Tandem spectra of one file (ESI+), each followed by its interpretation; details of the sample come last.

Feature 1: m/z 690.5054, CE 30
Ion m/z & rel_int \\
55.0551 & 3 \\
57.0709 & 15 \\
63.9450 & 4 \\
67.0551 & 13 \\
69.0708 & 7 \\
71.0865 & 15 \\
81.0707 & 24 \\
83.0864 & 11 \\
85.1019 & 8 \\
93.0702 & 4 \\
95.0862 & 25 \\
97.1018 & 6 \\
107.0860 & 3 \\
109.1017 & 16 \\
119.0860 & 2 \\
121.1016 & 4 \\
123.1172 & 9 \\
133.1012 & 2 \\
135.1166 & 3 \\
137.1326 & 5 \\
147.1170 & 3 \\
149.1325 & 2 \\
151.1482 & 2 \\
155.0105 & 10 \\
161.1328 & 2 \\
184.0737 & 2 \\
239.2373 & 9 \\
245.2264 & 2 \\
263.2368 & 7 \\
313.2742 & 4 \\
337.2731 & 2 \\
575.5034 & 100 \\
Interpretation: The ion is C37H73NO8P+. Confidence 1.00. It comes off at 153 s.
Peak formulas, by exact mass: 263.2368 = C18H31O+; 239.2373 = C16H31O+; 155.0105 = C3H8O5P+; 137.1326 = C10H17+; 123.1172 = C9H15+; 121.1016 = C9H13+; 109.1017 = C8H13+; 97.1018 = C7H13+; 95.0862 = C7H11+; 85.1019 = C6H13+; 83.0864 = C6H11+; 81.0707 = C6H9+; 71.0865 = C5H11+; 69.0708 = C5H9+; 67.0551 = C5H7+; 57.0709 = C4H9+

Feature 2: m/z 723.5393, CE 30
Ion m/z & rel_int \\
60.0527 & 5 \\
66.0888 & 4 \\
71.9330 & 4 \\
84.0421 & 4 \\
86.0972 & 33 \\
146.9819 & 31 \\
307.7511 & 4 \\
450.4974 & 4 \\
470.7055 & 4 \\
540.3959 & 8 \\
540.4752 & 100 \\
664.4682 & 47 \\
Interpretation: [M+Na]+ of SM 34:2;O2, C39H77N2O6P. Confidence 0.98. It comes off at 153 s.
Peak formulas, by exact mass: 664.4682 = C36H68NNaO6P+ loss of C3H9N; 540.4752 = C34H63NNaO2+; 146.9819 = C2H5NaO4P+; 86.0972 = C5H12N+

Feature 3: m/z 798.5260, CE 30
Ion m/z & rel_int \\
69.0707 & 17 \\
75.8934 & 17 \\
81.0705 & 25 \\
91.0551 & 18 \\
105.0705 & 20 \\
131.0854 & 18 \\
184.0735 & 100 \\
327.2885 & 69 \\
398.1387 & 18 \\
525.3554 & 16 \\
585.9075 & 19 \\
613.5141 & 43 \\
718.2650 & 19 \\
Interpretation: C43H77NO10P+; most likely C43H76NO10P as [M+H]+. No structure assigned. Class: Glycerophospholipids. Confidence 1.00. It comes off at 153 s.
Peak formulas, by exact mass: 525.3554 = C26H54O8P+; 184.0735 = C5H15NO4P+; 131.0854 = C10H11+; 105.0705 = C8H9+; 91.0551 = C7H7+; 81.0705 = C6H9+; 69.0707 = C5H9+

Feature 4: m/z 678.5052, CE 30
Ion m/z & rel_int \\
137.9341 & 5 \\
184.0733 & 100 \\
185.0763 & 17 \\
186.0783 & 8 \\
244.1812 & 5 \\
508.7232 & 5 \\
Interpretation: [M+H]+ of PC 28:0, C36H72NO8P. Confidence 0.96. It comes off at 153 s.
Peak formulas, by exact mass: 184.0733 = C5H15NO4P+

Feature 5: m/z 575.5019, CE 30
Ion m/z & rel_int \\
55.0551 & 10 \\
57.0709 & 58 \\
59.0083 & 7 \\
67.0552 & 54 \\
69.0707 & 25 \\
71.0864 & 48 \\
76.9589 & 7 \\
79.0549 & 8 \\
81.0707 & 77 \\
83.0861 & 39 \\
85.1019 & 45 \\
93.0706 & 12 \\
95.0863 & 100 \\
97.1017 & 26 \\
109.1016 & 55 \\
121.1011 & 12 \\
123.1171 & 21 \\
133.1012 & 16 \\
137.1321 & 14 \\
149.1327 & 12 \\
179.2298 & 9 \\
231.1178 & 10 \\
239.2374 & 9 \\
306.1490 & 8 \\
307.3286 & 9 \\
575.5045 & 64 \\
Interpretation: The ion is C37H67O4+. Confidence 1.00. Co-elutes with scan 1, which gives this ion as a fragment: possibly formed in the source. It comes off at 154 s.
Peak formulas, by exact mass: 575.5045 = C37H67O4+ precursor; 239.2374 = C16H31O+; 149.1327 = C11H17+; 137.1321 = C10H17+; 133.1012 = C10H13+; 123.1171 = C9H15+; 121.1011 = C9H13+; 109.1016 = C8H13+; 97.1017 = C7H13+; 95.0863 = C7H11+; 93.0706 = C7H9+; 85.1019 = C6H13+; 83.0861 = C6H11+; 81.0707 = C6H9+; 79.0549 = C6H7+; 71.0864 = C5H11+; 69.0707 = C5H9+; 67.0552 = C5H7+; 57.0709 = C4H9+; 55.0551 = C4H7+

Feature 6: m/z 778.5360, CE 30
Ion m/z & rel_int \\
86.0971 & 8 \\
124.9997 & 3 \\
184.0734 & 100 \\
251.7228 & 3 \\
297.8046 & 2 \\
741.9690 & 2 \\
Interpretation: Level 3: PC 36:6 | C44H76NO8P | [M+H]+. Only the total of carbons and double bonds is known. It comes off at 154 s.
Peak formulas, by exact mass: 184.0734 = C5H15NO4P+; 86.0971 = C5H12N+

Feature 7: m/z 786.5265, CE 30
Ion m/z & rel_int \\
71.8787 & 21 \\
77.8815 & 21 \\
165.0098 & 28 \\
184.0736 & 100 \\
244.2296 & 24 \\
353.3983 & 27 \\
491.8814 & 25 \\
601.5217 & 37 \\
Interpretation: [M+H]+ of PS 36:3, C42H76NO10P (rule-based lipid annotation). It comes off at 155 s.
Peak formulas, by exact mass: 601.5217 = C39H69O4+

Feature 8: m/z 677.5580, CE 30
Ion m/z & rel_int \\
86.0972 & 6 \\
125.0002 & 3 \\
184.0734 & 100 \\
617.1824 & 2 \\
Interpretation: SM 32:0;O2, C37H77N2O6P, [M+H]+; sphingomyelin by its class-specific fragments. It comes off at 155 s.
Peak formulas, by exact mass: 184.0734 = C5H15NO4P+; 86.0972 = C5H12N+

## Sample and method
Organism: Homo sapiens
Mass spectrometer: Thermo Q Exactive Orbitrap
Study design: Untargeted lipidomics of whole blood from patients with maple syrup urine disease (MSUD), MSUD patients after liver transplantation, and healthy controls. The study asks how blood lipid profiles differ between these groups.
This injection: extract: methanol; method: reversed-phase C18, positive mode; material: whole blood; clinical group: maple syrup urine disease; sample source: Whole blood
Title: Untargeted lipidomics characterization of blood samples from patients with maple syrup urine disease (MSUD) in comparison to healthy controls
Accession: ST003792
